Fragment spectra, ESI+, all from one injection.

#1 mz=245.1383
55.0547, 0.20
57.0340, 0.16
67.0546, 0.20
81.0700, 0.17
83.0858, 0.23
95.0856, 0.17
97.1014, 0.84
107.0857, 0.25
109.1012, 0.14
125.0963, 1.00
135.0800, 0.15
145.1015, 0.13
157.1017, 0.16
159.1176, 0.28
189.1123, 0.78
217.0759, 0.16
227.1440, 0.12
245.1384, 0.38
Composition C12H21O5+; not identified further. Observed at 4.6 min.

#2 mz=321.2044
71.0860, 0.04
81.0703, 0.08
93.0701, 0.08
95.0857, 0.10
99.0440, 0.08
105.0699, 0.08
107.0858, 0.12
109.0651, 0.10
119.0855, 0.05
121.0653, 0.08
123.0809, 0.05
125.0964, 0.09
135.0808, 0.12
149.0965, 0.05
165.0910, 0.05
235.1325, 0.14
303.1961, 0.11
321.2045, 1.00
Precursor ion composition C19H29O4+; no structure assigned. Observed at 4.6 min.

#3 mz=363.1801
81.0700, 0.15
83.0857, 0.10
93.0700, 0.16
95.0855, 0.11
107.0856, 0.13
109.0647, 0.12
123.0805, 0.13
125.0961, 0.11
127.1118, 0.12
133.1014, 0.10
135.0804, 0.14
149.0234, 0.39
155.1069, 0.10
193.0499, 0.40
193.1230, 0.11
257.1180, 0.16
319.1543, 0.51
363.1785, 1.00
Ion formula probably C20H27O6+. Observed at 4.5 min.

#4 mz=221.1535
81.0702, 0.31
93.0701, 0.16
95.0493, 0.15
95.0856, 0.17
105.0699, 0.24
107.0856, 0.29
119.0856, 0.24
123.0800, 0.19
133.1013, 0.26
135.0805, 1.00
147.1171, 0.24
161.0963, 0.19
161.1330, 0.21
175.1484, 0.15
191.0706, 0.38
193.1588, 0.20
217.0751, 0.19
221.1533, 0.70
Composition C14H21O2+; not identified further. Observed at 4.7 min.

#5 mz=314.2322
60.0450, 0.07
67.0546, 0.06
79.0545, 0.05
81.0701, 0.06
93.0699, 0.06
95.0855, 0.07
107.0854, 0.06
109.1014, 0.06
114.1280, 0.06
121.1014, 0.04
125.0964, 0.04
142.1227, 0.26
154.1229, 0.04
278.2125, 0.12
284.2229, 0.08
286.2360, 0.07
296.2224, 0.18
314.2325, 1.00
Composition C17H32NO4+; not identified further. Observed at 4.6 min.

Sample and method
Instrument: Q Exactive
Method: C18 RP-UHPLC Q Exactive positive
Run type: blank
Data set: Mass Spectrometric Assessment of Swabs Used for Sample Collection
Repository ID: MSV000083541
